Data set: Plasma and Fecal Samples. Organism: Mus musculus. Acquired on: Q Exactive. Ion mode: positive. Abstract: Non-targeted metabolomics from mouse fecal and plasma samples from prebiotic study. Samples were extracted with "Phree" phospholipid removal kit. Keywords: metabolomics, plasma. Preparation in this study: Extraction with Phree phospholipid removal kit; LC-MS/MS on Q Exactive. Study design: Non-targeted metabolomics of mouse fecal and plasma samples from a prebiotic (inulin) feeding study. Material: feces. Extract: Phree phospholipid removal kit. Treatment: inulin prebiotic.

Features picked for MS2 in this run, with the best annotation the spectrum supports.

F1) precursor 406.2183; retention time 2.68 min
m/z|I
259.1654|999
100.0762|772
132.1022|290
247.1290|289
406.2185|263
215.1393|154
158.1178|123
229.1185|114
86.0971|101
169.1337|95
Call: Ion C17H32N3O8+, likely [M+H]+ of C17H31N3O8; structure open.
Peak formulas, by exact mass: 86.0971 C5H12N+ | 100.0762 C5H10NO+ | 132.1022 C6H14NO2+ | 158.1178 C8H16NO2+ | 169.1337 C9H17N2O+ | 215.1393 C10H19N2O3+ | 229.1185 C10H17N2O4+ | 247.1290 C10H19N2O5+ | 259.1654 C12H23N2O4+ | 406.2185 C17H32N3O8+ (precursor)

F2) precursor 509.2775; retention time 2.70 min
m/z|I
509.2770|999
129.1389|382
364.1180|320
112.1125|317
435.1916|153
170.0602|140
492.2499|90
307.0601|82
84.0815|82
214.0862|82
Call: Ion C28H37N4O5+, likely [M+H]+ of C28H36N4O5; structure open.
Peak formulas, by exact mass: 84.0815 C5H10N+ | 112.1125 C7H14N+ | 129.1389 C7H17N2+ | 170.0602 C11H8NO+ | 214.0862 C13H12NO2+ | 307.0601 C18H11O5+ | 364.1180 C21H18NO5+ | 435.1916 C25H27N2O5+ | 492.2499 C28H34N3O5+ | 509.2770 C28H37N4O5+ (precursor)

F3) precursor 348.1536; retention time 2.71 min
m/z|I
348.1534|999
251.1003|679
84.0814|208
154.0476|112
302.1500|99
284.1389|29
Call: Ion C15H23N3NaO5+, likely [M+Na]+ of C15H23N3O5; structure open.
Peak formulas, by exact mass: 84.0814 C5H10N+ | 154.0476 C5H9NNaO3+ | 251.1003 C10H16N2NaO4+ | 284.1389 C14H19N3NaO2+ | 348.1534 C15H23N3NaO5+ (precursor)
Chance of each structure for C15H23N3O5 [M+Na]+: 0.20 O=C(O)C1CCCN1C(=O)C1CCCN1C(=O)C1CC(O)CN1 | 0.09 CC(=O)NC(C)C(=O)N1CCCC1C(=O)N1CCCC1C(=O)O (in silico) | 0.71 not listed

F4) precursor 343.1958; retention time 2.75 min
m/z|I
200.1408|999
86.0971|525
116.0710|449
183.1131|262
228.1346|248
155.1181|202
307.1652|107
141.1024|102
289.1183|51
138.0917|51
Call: Ion C15H27N4O5+, likely [M+H]+ of C15H26N4O5; structure open.
Peak formulas, by exact mass: 86.0971 C5H12N+ | 116.0710 C5H10NO2+ | 138.0917 C8H12NO+ | 141.1024 C7H13N2O+ | 155.1181 C8H15N2O+ | 183.1131 C9H15N2O2+ | 228.1346 C10H18N3O3+

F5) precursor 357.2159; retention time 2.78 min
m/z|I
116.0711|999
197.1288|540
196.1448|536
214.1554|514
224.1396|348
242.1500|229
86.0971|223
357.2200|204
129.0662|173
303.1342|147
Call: Ion C16H29N4O5+, likely [M+H]+ of C16H28N4O5; structure open. Likely class: Carboxylic acids and derivatives.
Peak formulas, by exact mass: 86.0971 C5H12N+ | 116.0711 C5H10NO2+ | 129.0662 C5H9N2O2+ | 196.1448 C10H18N3O+ | 197.1288 C10H17N2O2+ | 214.1554 C10H20N3O2+ | 224.1396 C11H18N3O2+ | 242.1500 C11H20N3O3+
Chance of each structure for C16H28N4O5 [M+H]+: 0.46 Gln-Leu-Pro, CC(C)CC(NC(=O)C(N)CCC(N)=O)C(=O)N1CCCC1C(=O)O | 0.12 Gln-Ile-Pro, CCC(C)C(NC(=O)C(N)CCC(N)=O)C(=O)N1CCCC1C(=O)O | 0.42 not listed

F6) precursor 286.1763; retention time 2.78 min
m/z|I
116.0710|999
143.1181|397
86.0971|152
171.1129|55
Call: Ion C13H24N3O4+, likely [M+H]+ of C13H23N3O4; structure open. Likely class: Carboxylic acids and derivatives.
Peak formulas, by exact mass: 86.0971 C5H12N+ | 116.0710 C5H10NO2+ | 143.1181 C7H15N2O+ | 171.1129 C8H15N2O2+
Chance of each structure for C13H23N3O4 [M+H]+: 0.14 Gly-Leu-Pro, CC(C)CC(NC(=O)CN)C(=O)N1CCCC1C(=O)O | 0.09 Ala-Val-Pro, CC(N)C(=O)NC(C(=O)N1CCCC1C(=O)O)C(C)C | 0.06 Gly-Ile-Pro, CCC(C)C(NC(=O)CN)C(=O)N1CCCC1C(=O)O | 0.06 CC(C)CC(N)C(=O)NCC(=O)N1CCCC1C(=O)O | 0.03 Val-Ala-Pro, CC(NC(=O)C(N)C(C)C)C(=O)N1CCCC1C(=O)O | 0.62 not listed

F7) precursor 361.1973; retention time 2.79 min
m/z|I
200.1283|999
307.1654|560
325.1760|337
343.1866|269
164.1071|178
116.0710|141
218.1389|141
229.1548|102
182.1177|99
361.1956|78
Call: Ion C16H29N2O7+, likely [M+H]+ of C16H28N2O7; structure open. Likely class: Carboxylic acids and derivatives.
Peak formulas, by exact mass: 116.0710 C5H10NO2+ | 164.1071 C10H14NO+ | 182.1177 C10H16NO2+ | 200.1283 C10H18NO3+ | 218.1389 C10H20NO4+ | 229.1548 C11H21N2O3+ | 307.1654 C16H23N2O4+ | 325.1760 C16H25N2O5+ | 343.1866 C16H27N2O6+ | 361.1956 C16H29N2O7+ (precursor)

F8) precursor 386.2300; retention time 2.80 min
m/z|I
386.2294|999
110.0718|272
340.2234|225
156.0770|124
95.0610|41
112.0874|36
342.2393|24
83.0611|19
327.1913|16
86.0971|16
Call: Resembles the [M+H]+ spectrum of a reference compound (CCCCCC(C)NC(Cc1cnc[nH]1)C(=O)O, m/z 254.1863); the precursor differs by +C5H8O4. (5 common, 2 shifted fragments) That gives C18H31N3O6 ([M+H]+). The link is tentative.
Peak formulas, by exact mass: 83.0611 C4H7N2+ | 95.0610 C5H7N2+ | 110.0718 C5H8N3+ | 112.0874 C5H10N3+ | 156.0770 C6H10N3O2+ | 340.2234 C17H30N3O4+ | 342.2393 C17H32N3O4+ | 386.2294 C18H32N3O6+ (precursor)

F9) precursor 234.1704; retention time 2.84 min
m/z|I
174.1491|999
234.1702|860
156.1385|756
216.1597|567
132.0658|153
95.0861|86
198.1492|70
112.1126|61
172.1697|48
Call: Ion C11H24NO4+, likely [M+H]+ of C11H23NO4; structure open.
Peak formulas, by exact mass: 95.0861 C7H11+ | 112.1126 C7H14N+ | 132.0658 C5H10NO3+ | 156.1385 C9H18NO+ | 172.1697 C10H22NO+ | 174.1491 C9H20NO2+ | 198.1492 C11H20NO2+ | 216.1597 C11H22NO3+ | 234.1702 C11H24NO4+ (precursor)
Chance of each structure for C11H23NO4 [M+H]+: 0.10 CCCCCC(O)C(CC(=O)O)NCCO (in silico) | 0.90 not listed

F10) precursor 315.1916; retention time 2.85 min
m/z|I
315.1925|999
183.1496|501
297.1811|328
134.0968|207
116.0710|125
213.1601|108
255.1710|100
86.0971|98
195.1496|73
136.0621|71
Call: Tentative composition C15H27N2O5+.
Peak formulas, by exact mass: 86.0971 C5H12N+ | 116.0710 C5H10NO2+ | 134.0968 C9H12N+ | 183.1496 C10H19N2O+ | 195.1496 C11H19N2O+ | 213.1601 C11H21N2O2+ | 255.1710 C13H23N2O3+ | 297.1811 C15H25N2O4+ | 315.1925 C15H27N2O5+ (precursor)
Chance of each structure for C15H26N2O5 [M+H]+: 0.10 CCC12CN3CC(C)(CN(C1)C3C(O)C(O)C(O)CO)C2=O | 0.90 not listed

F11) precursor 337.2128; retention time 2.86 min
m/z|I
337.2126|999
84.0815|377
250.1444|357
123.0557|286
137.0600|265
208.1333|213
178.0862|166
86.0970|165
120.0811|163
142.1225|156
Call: Formula only (level 4): C18H28N2O4, [M+H]+.
Peak formulas, by exact mass: 84.0815 C5H10N+ | 86.0970 C5H12N+ | 120.0811 C8H10N+ | 123.0557 C6H7N2O+ | 137.0600 C8H9O2+ | 142.1225 C8H16NO+ | 178.0862 C10H12NO2+ | 208.1333 C12H18NO2+ | 250.1444 C14H20NO3+ | 337.2126 C18H29N2O4+ (precursor)

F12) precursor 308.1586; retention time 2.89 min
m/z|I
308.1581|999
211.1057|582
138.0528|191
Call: Ion C13H23N3NaO4+, likely [M+Na]+ of C13H23N3O4; structure open.
Peak formulas, by exact mass: 138.0528 C5H9NNaO2+ | 211.1057 C8H16N2NaO3+ | 308.1581 C13H23N3NaO4+ (precursor)
Chance of each structure for C13H23N3O4 [M+Na]+: 0.45 Val-Ala-Pro, CC(NC(=O)C(N)C(C)C)C(=O)N1CCCC1C(=O)O | 0.09 Ala-Val-Pro, CC(N)C(=O)NC(C(=O)N1CCCC1C(=O)O)C(C)C | 0.46 not listed

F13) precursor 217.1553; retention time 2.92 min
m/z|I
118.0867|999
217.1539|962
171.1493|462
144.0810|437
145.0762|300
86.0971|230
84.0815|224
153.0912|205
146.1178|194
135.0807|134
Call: Ion C10H21N2O3+, likely [M+H]+ of C10H20N2O3; structure open. Likely class: Carboxylic acids and derivatives.
Peak formulas, by exact mass: 84.0815 C5H10N+ | 86.0971 C5H12N+ | 118.0867 C5H12NO2+ | 135.0807 C9H11O+ | 146.1178 C7H16NO2+ | 153.0912 C9H13O2+ | 171.1493 C9H19N2O+ | 217.1539 C10H21N2O3+ (precursor)

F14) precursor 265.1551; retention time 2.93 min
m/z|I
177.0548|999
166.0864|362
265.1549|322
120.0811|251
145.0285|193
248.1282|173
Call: Ion formula C14H21N2O3+; adduct and structure open. Likely class: Cinnamic acids and derivatives.
Peak formulas, by exact mass: 120.0811 C8H10N+ | 145.0285 C9H5O2+ | 166.0864 C9H12NO2+ | 177.0548 C10H9O3+ | 248.1282 C14H18NO3+ | 265.1549 C14H21N2O3+ (precursor)

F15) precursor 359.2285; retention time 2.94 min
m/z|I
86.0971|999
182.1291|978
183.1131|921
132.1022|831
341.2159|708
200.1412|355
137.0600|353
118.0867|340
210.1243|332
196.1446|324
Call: Ion C16H31N4O5+, likely [M+H]+ of C16H30N4O5; structure open.
Peak formulas, by exact mass: 86.0971 C5H12N+ | 118.0867 C5H12NO2+ | 132.1022 C6H14NO2+ | 137.0600 C8H9O2+ | 182.1291 C9H16N3O+ | 183.1131 C9H15N2O2+ | 196.1446 C10H18N3O+ | 210.1243 C10H16N3O2+

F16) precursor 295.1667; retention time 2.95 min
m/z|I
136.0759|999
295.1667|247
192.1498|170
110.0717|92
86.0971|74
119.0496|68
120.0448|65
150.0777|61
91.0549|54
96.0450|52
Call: Tentative: H-Tyr-Leu-OH (C15H22N2O4, [M+H]+), C(c1ccc(O)cc1)C(N)C(=O)NC(CC(C)C)C(=O)O, or a close isomer. Ambiguous: H-Tyr-Ile-OH (CCC(C)C(NC(=O)C(N)Cc1ccc(O)cc1)C(=O)O) fits too. Belongs to Carboxylic acids and derivatives.
Peak formulas, by exact mass: 86.0971 C5H12N+ | 91.0549 C7H7+ | 119.0496 C8H7O+ | 136.0759 C8H10NO+ | 295.1667 C15H23N2O4+ (precursor)

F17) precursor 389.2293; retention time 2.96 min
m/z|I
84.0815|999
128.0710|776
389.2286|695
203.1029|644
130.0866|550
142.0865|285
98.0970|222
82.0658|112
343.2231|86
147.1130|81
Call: Ion C18H33N2O7+, likely [M+H]+ of C18H32N2O7; structure open. Likely class: Carboxylic acids and derivatives.
Peak formulas, by exact mass: 82.0658 C5H8N+ | 84.0815 C5H10N+ | 98.0970 C6H12N+ | 128.0710 C6H10NO2+ | 130.0866 C6H12NO2+ | 142.0865 C7H12NO2+ | 147.1130 C6H15N2O2+ | 203.1029 C8H15N2O4+ | 343.2231 C17H31N2O5+ | 389.2286 C18H33N2O7+ (precursor)

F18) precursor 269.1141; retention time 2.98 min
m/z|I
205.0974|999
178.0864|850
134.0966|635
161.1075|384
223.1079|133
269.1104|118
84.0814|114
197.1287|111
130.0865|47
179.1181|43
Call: Ion C12H17N2O5+, likely [M+H]+ of C12H16N2O5; structure open. Likely class: Carboxylic acids and derivatives.
Peak formulas, by exact mass: 84.0814 C5H10N+ | 130.0865 C6H12NO2+ | 134.0966 C9H12N+ | 161.1075 C10H13N2+ | 178.0864 C10H12NO2+ | 179.1181 C10H15N2O+ | 197.1287 C10H17N2O2+ | 205.0974 C11H13N2O2+ | 223.1079 C11H15N2O3+
Chance of each structure for C12H16N2O5 [M+H]+: 0.18 NC(CCCCn1c(C=O)ccc1C(=O)O)C(=O)O (in silico) | 0.82 not listed

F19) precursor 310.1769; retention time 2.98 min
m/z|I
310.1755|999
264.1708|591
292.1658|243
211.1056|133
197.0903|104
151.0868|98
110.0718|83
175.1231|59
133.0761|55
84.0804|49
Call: Tentative composition C15H24N3O4+.
Peak formulas, by exact mass: 84.0804 C5H10N+ | 110.0718 C5H8N3+ | 133.0761 C8H9N2+ | 151.0868 C8H11N2O+ | 175.1231 C11H15N2+ | 264.1708 C14H22N3O2+ | 292.1658 C15H22N3O3+ | 310.1755 C15H24N3O4+ (precursor)

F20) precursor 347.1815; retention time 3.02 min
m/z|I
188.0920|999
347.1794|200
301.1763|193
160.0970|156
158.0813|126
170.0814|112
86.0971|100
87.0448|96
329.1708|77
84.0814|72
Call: Ion C15H27N2O7+, likely [M+H]+ of C15H26N2O7; structure open. Likely class: Carboxylic acids and derivatives.
Peak formulas, by exact mass: 84.0814 C5H10N+ | 86.0971 C5H12N+ | 87.0448 C4H7O2+ | 158.0813 C7H12NO3+ | 160.0970 C7H14NO3+ | 170.0814 C8H12NO3+ | 188.0920 C8H14NO4+ | 301.1763 C14H25N2O5+ | 329.1708 C15H25N2O6+ | 347.1794 C15H27N2O7+ (precursor)
